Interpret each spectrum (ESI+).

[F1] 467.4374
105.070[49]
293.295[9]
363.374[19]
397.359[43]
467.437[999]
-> Likely formula C32H55N2 ([M]+, ion C32H55N2+). Likely class: Azoles. It comes off at 168 s. Energy setting: 35.
Fragment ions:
105.070 C8H9+
293.295 C19H37N2+ (C13H18 lost)
363.374 C24H47N2+ (C8H8 lost)
397.359 C27H45N2+ (C5H10 lost)
467.437 C32H55N2+ precursor
Structure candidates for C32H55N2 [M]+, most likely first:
CCCCCCCCCCCCCCCCc1n(CCCCC)cc[n+]1CCc1ccccc1 (in silico), p=0.21
other, p=0.79

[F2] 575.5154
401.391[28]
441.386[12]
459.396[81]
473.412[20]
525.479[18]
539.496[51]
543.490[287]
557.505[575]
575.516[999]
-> Best ion formula, uncertain: C36H67N2O3+. It comes off at 170 s. Energy setting: 35.
Fragment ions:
401.391 C27H49N2+ (C9H18O3 lost)
459.396 C29H51N2O2+ (C7H16O lost)
539.496 C36H63N2O+ (2 H2O lost)
543.490 C35H63N2O2+ (CH4O lost)
557.505 C36H65N2O2+ (H2O lost)
575.516 C36H67N2O3+ precursor

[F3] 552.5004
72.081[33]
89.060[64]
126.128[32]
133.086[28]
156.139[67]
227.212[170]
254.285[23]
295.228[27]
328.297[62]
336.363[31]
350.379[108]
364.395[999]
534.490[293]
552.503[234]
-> Best ion formula, uncertain: C34H66NO4+. It comes off at 171 s. Energy setting: 35.
Fragment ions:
156.139 C9H18NO+
350.379 C24H48N+
364.395 C25H50N+ (C9H16O4 lost)
534.490 C34H64NO3+ (H2O lost)
552.503 C34H66NO4+ precursor

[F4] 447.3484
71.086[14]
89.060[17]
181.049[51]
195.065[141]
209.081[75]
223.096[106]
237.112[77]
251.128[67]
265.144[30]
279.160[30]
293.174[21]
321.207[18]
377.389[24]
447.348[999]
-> Best ion formula, uncertain: C28H47O4+. Another ion of the same compound would help confirm this. It comes off at 172 s. Energy setting: 35.
Fragment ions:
71.086 C5H11+
181.049 C9H9O4+
195.065 C10H11O4+
209.081 C11H13O4+
223.096 C12H15O4+
237.112 C13H17O4+
251.128 C14H19O4+ (C14H28 lost)
265.144 C15H21O4+ (C13H26 lost)
279.160 C16H23O4+ (C12H24 lost)
293.174 C17H25O4+ (C11H22 lost)
321.207 C19H29O4+ (C9H18 lost)
447.348 C28H47O4+ precursor

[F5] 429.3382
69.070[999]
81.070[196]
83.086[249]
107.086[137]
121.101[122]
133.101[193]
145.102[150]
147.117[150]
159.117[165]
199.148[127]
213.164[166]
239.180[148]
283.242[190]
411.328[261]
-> Composition C28H45O3+; not identified further. Likely class: Steroids and steroid derivatives. It comes off at 173 s. Energy setting: 35.
Fragment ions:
69.070 C5H9+
81.070 C6H9+
83.086 C6H11+
107.086 C8H11+
121.101 C9H13+
145.102 C11H13+
147.117 C11H15+
159.117 C12H15+
199.148 C15H19+
213.164 C16H21+
239.180 C18H23+ (C10H22O3 lost)
283.242 C21H31+ (C7H14O3 lost)
411.328 C28H43O2+ (H2O lost)

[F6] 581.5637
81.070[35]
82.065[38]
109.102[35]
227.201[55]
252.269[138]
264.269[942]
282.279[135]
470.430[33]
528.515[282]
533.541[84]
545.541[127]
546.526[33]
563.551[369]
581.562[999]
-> Likely formula C36H69NO3 ([M+NH4]+, ion C36H73N2O3+). Likely class: Sphingolipids. It comes off at 180 s. Energy setting: 35.
Fragment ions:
82.065 C5H8N+
227.201 C14H27O2+
252.269 C17H34N+
264.269 C18H34N+
282.279 C18H36NO+
528.515 C36H66NO+ (2 H2O + NH3 lost)
533.541 C35H69N2O+ (CH4O2 lost)
545.541 C36H69N2O+ (2 H2O lost)
563.551 C36H71N2O2+ (H2O lost)
581.562 C36H73N2O3+ precursor

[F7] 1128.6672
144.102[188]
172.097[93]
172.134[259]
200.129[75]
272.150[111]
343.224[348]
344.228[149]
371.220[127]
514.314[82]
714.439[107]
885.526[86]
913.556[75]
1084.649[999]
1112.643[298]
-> Likely formula C54H90N6O18 ([M+NH4]+, ion C54H94N7O18+). It comes off at 183 s. Energy setting: 35.
Fragment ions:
144.102 C7H14NO2+
172.097 C8H14NO3+
172.134 C9H18NO2+
200.129 C10H18NO3+
371.220 C19H27N6O2+
885.526 C40H77N4O17+
1084.649 C53H92N6O17+•
Structure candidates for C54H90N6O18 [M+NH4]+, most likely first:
valinomycin, CC1OC(=O)C(C(C)C)N=C(O)C(C(C)C)OC(=O)C(C(C)C)N=C(O)C(C)OC(=O)C(C(C)C)N=C(O)C(C(C)C)OC(=O)C(C(C)C)N=C(O)C(C)OC(=O)C(C(C)C)N=C(O)C(C(C)C)OC(=O)C(C(C)C)N=C1O, p=0.23
CC1OC(=O)C(C(C)C)NC(=O)C(C(C)C)NC(=O)C(C(C)C)OC(=O)C(C)OC(=O)C(C(C)C)NC(=O)C(C(C)C)OC(=O)C(C(C)C)NC(=O)C(C)OC(=O)C(C(C)C)NC(=O)C(C(C)C)OC(=O)C(C(C)C)NC1=O, p=0.08
CC1NC(=O)C(C(C)C)OC(=O)C(C(C)C)NC(=O)C(C(C)C)OC(=O)C(C)NC(=O)C(C(C)C)OC(=O)C(C(C)C)NC(=O)C(C(C)C)OC(=O)C(C)NC(=O)C(C(C)C)OC(=O)C(C(C)C)NC(=O)C(C(C)C)OC1=O (in silico), p=0.04
other, p=0.65

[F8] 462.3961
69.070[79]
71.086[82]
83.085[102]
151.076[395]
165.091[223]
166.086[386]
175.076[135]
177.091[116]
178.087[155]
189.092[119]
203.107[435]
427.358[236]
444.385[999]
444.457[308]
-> Best ion formula, uncertain: C29H52NO3+. It comes off at 186 s. Energy setting: 35.
Fragment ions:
69.070 C5H9+
71.086 C5H11+
83.085 C6H11+
151.076 C9H11O2+
165.091 C10H13O2+
166.086 C9H12NO2+
175.076 C11H11O2+
177.091 C11H13O2+
178.087 C10H12NO2+
189.092 C12H13O2+
203.107 C13H15O2+
427.358 C29H47O2+ (H2O + NH3 lost)
444.385 C29H50NO2+ (H2O lost)

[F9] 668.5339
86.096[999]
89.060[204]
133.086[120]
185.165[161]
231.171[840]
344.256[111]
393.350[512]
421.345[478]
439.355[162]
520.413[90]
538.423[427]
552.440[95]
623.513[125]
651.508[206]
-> Likely formula C36H66N4O6 ([M+NH4]+, ion C36H70N5O6+). Likely class: Peptidomimetics. It comes off at 199 s. Energy setting: 35.
Fragment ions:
86.096 C5H12N+
185.165 C10H21N2O+
231.171 C11H23N2O3+
421.345 C25H45N2O3+
439.355 C25H47N2O4+
520.413 C30H54N3O4+ (C6H16N2O2 lost)
538.423 C30H56N3O5+ (C6H14N2O lost)
623.513 C35H67N4O5+ (CH3NO lost)
651.508 C36H67N4O6+ (NH3 lost)

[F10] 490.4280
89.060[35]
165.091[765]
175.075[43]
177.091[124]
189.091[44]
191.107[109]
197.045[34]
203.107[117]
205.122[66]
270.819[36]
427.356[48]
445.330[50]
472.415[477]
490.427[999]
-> Level 4: C31H55NO3 | [M+H]+. It comes off at 201 s. Energy setting: 35.
Fragment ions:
165.091 C10H13O2+
175.075 C11H11O2+
177.091 C11H13O2+
189.091 C12H13O2+
191.107 C12H15O2+
203.107 C13H15O2+
205.122 C13H17O2+
427.356 C29H47O2+ (C2H9NO lost)
472.415 C31H54NO2+ (H2O lost)
490.427 C31H56NO3+ precursor

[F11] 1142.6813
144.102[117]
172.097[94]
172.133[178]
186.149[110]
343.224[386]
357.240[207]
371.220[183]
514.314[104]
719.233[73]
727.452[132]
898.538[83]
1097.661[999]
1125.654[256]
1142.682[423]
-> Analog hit: valinomycin | CC1OC(=O)C(C(C)C)N=C(O)C(C(C)C)OC(=O)C(C(C)C)N=C(O)C(C)OC(=O)C(C(C)C)N=C(O)C(C(C)C)OC(=O)C(C(C)C)N=C(O)C(C)OC(=O)C(C(C)C)N=C(O)C(C(C)C)OC(=O)C(C(C)C)N=C1O | [M+NH4]+ | delta +14.0157 | +CH2. Formula C55H92N6O18, [M+NH4]+. The scaffold is a hypothesis. It comes off at 201 s. Energy setting: 35.
Fragment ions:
144.102 C7H14NO2+
172.097 C8H14NO3+
172.133 C9H18NO2+
186.149 C10H20NO2+
371.220 C19H27N6O2+
1097.661 C54H93N6O17+ (CH3NO lost)
1125.654 C55H93N6O18+ (NH3 lost)
1142.682 C55H96N7O18+ precursor

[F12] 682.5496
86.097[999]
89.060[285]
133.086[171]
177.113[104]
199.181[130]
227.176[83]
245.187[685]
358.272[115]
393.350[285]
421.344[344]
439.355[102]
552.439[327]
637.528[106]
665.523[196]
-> Likely formula C37H68N4O6 ([M+NH4]+, ion C37H72N5O6+). It comes off at 206 s. Energy setting: 35.
Fragment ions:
86.097 C5H12N+
199.181 C11H23N2O+
227.176 C12H23N2O2+
245.187 C12H25N2O3+
421.344 C25H45N2O3+
552.439 C31H58N3O5+ (C6H14N2O lost)
637.528 C36H69N4O5+ (CH3NO lost)
665.523 C37H69N4O6+ (NH3 lost)

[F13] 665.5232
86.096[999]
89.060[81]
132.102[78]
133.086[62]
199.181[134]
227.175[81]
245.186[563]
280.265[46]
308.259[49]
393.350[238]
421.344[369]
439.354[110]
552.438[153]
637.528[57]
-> Likely formula C37H68N4O6 ([M+H]+, ion C37H69N4O6+). It comes off at 207 s. Energy setting: 35.
Fragment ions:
86.096 C5H12N+
132.102 C6H14NO2+
199.181 C11H23N2O+
227.175 C12H23N2O2+
245.186 C12H25N2O3+
308.259 C19H34NO2+
421.344 C25H45N2O3+
439.354 C25H47N2O4+
552.438 C31H58N3O5+ (C6H11NO lost)
637.528 C36H69N4O5+ (CO lost)

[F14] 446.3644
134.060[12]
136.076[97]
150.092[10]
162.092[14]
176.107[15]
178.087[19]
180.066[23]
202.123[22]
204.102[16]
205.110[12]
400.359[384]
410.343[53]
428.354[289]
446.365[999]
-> Level 4: C28H47NO3 | [M+H]+. It comes off at 216 s. Energy setting: 35.
Fragment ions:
136.076 C8H10NO+
178.087 C10H12NO2+
180.066 C9H10NO3+
202.123 C13H16NO+
204.102 C12H14NO2+
400.359 C27H46NO+ (CH2O2 lost)
410.343 C28H44NO+ (2 H2O lost)
428.354 C28H46NO2+ (H2O lost)
446.365 C28H48NO3+ precursor

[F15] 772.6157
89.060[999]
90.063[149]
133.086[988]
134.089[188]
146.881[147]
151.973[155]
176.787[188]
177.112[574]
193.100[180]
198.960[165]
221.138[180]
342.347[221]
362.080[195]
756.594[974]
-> Likely formula C40H82O12 ([M+NH4]+, ion C40H86NO12+). Likely class: Organooxygen compounds. It comes off at 222 s. Energy setting: 35.
Fragment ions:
89.060 C4H9O2+
177.112 C8H17O4+
221.138 C10H21O5+
Structure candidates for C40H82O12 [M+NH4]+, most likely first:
CCCCCCCCCCCCCCCCCCOCCOCCOCCOCCOCCOCCOCCOCCOCCOCCOCCO, p=0.49
other, p=0.51

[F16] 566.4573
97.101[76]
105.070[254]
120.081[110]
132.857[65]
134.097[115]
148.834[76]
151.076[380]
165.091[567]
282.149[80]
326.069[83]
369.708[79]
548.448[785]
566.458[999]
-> Best ion formula, uncertain: C37H60NO3+. It comes off at 222 s. Energy setting: 35.
Fragment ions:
97.101 C7H13+
105.070 C8H9+
120.081 C8H10N+
134.097 C9H12N+
151.076 C9H11O2+
165.091 C10H13O2+
282.149 C18H20NO2+
548.448 C37H58NO2+ (H2O lost)
566.458 C37H60NO3+ precursor

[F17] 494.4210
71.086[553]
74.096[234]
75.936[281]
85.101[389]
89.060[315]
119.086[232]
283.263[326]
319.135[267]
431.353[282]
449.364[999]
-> Best ion formula, uncertain: C30H56NO4+. It comes off at 223 s. Energy setting: 35.
Fragment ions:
71.086 C5H11+
74.096 C4H12N+
85.101 C6H13+
119.086 C9H11+
283.263 C18H35O2+
431.353 C28H47O3+ (C2H9NO lost)
449.364 C28H49O4+ (C2H7N lost)

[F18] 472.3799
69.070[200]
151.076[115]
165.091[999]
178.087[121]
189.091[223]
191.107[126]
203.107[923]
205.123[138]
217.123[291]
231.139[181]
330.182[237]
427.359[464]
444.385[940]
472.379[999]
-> Best ion formula, uncertain: C30H50NO3+. It comes off at 227 s. Energy setting: 35.
Fragment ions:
69.070 C5H9+
151.076 C9H11O2+
165.091 C10H13O2+
178.087 C10H12NO2+
189.091 C12H13O2+
191.107 C12H15O2+
203.107 C13H15O2+
205.123 C13H17O2+
217.123 C14H17O2+
231.139 C15H19O2+
427.359 C29H47O2+ (CH3NO lost)
444.385 C29H50NO2+ (CO lost)
472.379 C30H50NO3+ precursor

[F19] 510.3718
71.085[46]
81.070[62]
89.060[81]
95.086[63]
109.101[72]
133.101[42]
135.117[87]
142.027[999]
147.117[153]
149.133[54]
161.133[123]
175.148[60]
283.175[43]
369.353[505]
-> C29H52NO4P, [M+H]+, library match (level 2). SMILES C12=CCC3C(CCC4(C)C(C(C)CCCC(C)C)CCC34)C1(C)CCC(OP(=O)(O)OCCN)C2 Stereochemistry is not determined. It comes off at 232 s. Energy setting: 35.
Fragment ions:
71.085 C5H11+ (*CCC(C)C)
81.070 C6H9+
95.086 C7H11+
109.101 C8H13+
135.117 C10H15+
142.027 C2H9NO4P+
147.117 C11H15+
149.133 C11H17+
161.133 C12H17+
175.148 C13H19+
369.353 C27H45+ (*C1CCC2(C)C(=CCC3C2CCC2(C)C(C(C)CCCC(C)C)CCC32)C1)

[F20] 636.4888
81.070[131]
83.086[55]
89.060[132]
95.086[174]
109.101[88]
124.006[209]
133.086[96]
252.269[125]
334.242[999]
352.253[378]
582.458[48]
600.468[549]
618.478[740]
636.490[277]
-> Best ion formula, uncertain: C34H70NO7S+. Another ion of the same compound would help confirm this. It comes off at 237 s. Energy setting: 35.
Fragment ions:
81.070 C6H9+
83.086 C6H11+
95.086 C7H11+
109.101 C8H13+
124.006 C2H6NO3S+
252.269 C17H34N+
334.242 C17H36NO3S+
352.253 C17H38NO4S+
600.468 C34H66NO5S+ (2 H2O lost)
618.478 C34H68NO6S+ (H2O lost)
636.490 C34H70NO7S+ precursor

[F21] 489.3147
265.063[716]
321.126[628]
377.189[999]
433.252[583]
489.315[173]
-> Likely formula C29H45O4P ([M+H]+, ion C29H46O4P+). Likely class: Organic phosphoric acids and derivatives. It comes off at 241 s. Energy setting: 35.
Fragment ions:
265.063 C13H14O4P+
321.126 C17H22O4P+ (C12H24 lost)
377.189 C21H30O4P+ (C8H16 lost)
433.252 C25H38O4P+ (C4H8 lost)
489.315 C29H46O4P+ precursor
Structure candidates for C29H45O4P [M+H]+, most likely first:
bis(2,4-ditert-butylphenyl) methyl phosphate, COP(=O)(Oc1ccc(C(C)(C)C)cc1C(C)(C)C)Oc1ccc(C(C)(C)C)cc1C(C)(C)C, p=0.30
Cc1cc(C(C)(C)C)c(OP(=O)(O)Oc2ccc(C(C)(C)C)cc2C(C)(C)C)c(C(C)(C)C)c1 (in silico), p=0.08
other, p=0.62

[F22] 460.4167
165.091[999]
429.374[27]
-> Best ion formula, uncertain: C30H54NO2+. Likely class: Prenol lipids. It comes off at 243 s. Energy setting: 35.
Fragment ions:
165.091 C10H13O2+

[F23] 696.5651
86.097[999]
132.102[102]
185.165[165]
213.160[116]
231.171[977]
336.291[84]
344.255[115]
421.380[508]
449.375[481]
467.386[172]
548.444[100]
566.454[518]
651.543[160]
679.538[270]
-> Likely formula C38H70N4O6 ([M+NH4]+, ion C38H74N5O6+). It comes off at 245 s. Energy setting: 35.
Fragment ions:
86.097 C5H12N+
132.102 C6H14NO2+
185.165 C10H21N2O+
213.160 C11H21N2O2+
231.171 C11H23N2O3+
336.291 C21H38NO2+
344.255 C17H34N3O4+
421.380 C26H49N2O2+
449.375 C27H49N2O3+
467.386 C27H51N2O4+
566.454 C32H60N3O5+ (C6H14N2O lost)
651.543 C37H71N4O5+ (CH3NO lost)
679.538 C38H71N4O6+ (NH3 lost)

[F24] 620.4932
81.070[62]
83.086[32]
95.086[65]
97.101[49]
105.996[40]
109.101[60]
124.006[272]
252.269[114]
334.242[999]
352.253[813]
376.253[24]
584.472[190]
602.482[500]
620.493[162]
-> Composition C34H70NO6S+; not identified further. Likely class: Fatty Acyls. It comes off at 254 s. Energy setting: 35.
Fragment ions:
81.070 C6H9+
95.086 C7H11+
97.101 C7H13+
105.996 C2H4NO2S+
109.101 C8H13+
124.006 C2H6NO3S+
252.269 C17H34N+
334.242 C17H36NO3S+
352.253 C17H38NO4S+
584.472 C34H66NO4S+ (2 H2O lost)
602.482 C34H68NO5S+ (H2O lost)
620.493 C34H70NO6S+ precursor

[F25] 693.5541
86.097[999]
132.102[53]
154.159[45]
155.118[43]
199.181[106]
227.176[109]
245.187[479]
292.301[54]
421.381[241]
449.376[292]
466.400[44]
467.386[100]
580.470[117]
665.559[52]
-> Likely formula C39H72N4O6 ([M+H]+, ion C39H73N4O6+). Likely class: Peptidomimetics. It comes off at 258 s. Energy setting: 35.
Fragment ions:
86.097 C5H12N+
132.102 C6H14NO2+
154.159 C10H20N+
155.118 C8H15N2O+
199.181 C11H23N2O+
227.176 C12H23N2O2+
245.187 C12H25N2O3+
292.301 C20H38N+
421.381 C26H49N2O2+
449.376 C27H49N2O3+
466.400 C27H52N3O3+
467.386 C27H51N2O4+
580.470 C33H62N3O5+ (C6H11NO lost)
665.559 C38H73N4O5+ (CO lost)

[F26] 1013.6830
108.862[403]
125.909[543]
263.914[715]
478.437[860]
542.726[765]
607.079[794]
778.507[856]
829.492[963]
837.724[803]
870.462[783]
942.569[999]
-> Not annotated. It comes off at 259 s. Energy setting: 35.

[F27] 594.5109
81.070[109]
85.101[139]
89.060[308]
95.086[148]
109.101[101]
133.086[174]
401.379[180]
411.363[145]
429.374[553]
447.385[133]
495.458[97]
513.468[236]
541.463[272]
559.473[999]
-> Likely formula C36H64O5 ([M+NH4]+, ion C36H68NO5+). It comes off at 262 s. Energy setting: 35.
Fragment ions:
81.070 C6H9+
85.101 C6H13+
95.086 C7H11+
109.101 C8H13+
401.379 C28H49O+ (C8H19NO4 lost)
447.385 C29H51O3+ (C7H17NO2 lost)
495.458 C35H59O+ (CH9NO4 lost)
513.468 C35H61O2+ (CH7NO3 lost)
541.463 C36H61O3+ (2 H2O + NH3 lost)
559.473 C36H63O4+ (H2O + NH3 lost)

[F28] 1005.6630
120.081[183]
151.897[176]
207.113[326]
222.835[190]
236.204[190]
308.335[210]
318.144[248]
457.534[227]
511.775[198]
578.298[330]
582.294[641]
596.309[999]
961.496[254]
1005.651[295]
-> Unknown. It comes off at 275 s. Energy setting: 35.

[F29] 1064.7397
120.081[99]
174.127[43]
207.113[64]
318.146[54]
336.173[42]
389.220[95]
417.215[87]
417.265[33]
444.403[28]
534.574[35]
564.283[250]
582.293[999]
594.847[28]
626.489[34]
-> No confident match or formula. It comes off at 283 s. Energy setting: 35.

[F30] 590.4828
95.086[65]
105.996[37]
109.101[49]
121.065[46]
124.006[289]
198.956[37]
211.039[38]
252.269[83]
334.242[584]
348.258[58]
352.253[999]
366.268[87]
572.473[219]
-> Likely formula C33H67NO5S ([M+H]+, ion C33H68NO5S+). Likely class: Fatty Acyls. It comes off at 286 s. Energy setting: 35.
Fragment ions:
95.086 C7H11+
109.101 C8H13+
121.065 C8H9O+
124.006 C2H6NO3S+
252.269 C17H34N+
334.242 C17H36NO3S+
348.258 C18H38NO3S+
352.253 C17H38NO4S+
366.268 C18H40NO4S+
572.473 C33H66NO4S+ (H2O lost)
Structure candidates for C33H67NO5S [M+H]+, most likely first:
2-(hexadecanoylamino)-3-hydroxyheptadecane-1-sulfonic acid, CCCCCCCCCCCCCCCC(=O)NC(CS(=O)(=O)O)C(O)CCCCCCCCCCCCCC, p=0.46
CC(C)CCCCCCCCCCCCC(=O)NC(CS(=O)(=O)O)C(O)CCCCCCCCCCCC(C)C (in silico), p=0.04
other, p=0.50

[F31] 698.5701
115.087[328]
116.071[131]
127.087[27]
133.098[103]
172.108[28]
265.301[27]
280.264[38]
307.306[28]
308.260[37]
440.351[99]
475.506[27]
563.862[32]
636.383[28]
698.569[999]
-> Likely formula C39H75N3O7 ([M+H]+, ion C39H76N3O7+). It comes off at 324 s. Energy setting: 35.
Fragment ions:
115.087 C5H11N2O+
116.071 C5H10NO2+
127.087 C6H11N2O+
172.108 C7H14N3O2+
280.264 C18H34NO+
308.260 C19H34NO2+
698.569 C39H76N3O7+ precursor
Structure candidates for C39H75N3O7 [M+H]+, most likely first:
CC(C)CCCCCCCCCCCC(CC(=O)NCC(=O)NC(CCCN)C(=O)O)OC(=O)CC(O)CCCCCCCCCC(C)C (in silico), p=0.20
CC(C)CCCCCCCCCCCC(CC(=O)NCC(=O)NC(CCCN)C(=O)O)OC(=O)C(O)CCCCCCCCCCC(C)C, p=0.08
other, p=0.72

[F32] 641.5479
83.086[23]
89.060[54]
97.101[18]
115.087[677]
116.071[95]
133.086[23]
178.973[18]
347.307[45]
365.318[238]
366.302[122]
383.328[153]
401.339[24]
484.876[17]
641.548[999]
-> Composition C37H73N2O6+; not identified further. Likely class: Carboxylic acids and derivatives. It comes off at 333 s. Energy setting: 35.
Fragment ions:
115.087 C5H11N2O+
116.071 C5H10NO2+
347.307 C22H39N2O+
365.318 C22H41N2O2+
366.302 C22H40NO3+
383.328 C22H43N2O3+
641.548 C37H73N2O6+ precursor

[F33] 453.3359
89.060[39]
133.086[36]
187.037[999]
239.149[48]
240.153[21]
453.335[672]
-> Composition C28H46NaO3+; not identified further. Another ion of the same compound would help confirm this. It comes off at 334 s. Energy setting: 35.
Fragment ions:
187.037 C9H8NaO3+
453.335 C28H46NaO3+ precursor

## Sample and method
Source: Homo sapiens
Acquired on: Obitrap ID-X Tribrid
Clinical group: deceased body donor
Method: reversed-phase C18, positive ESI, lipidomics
Time: 219 days post-mortem
Decomposition stage: Skeletonised
Material: tibial bone
Study: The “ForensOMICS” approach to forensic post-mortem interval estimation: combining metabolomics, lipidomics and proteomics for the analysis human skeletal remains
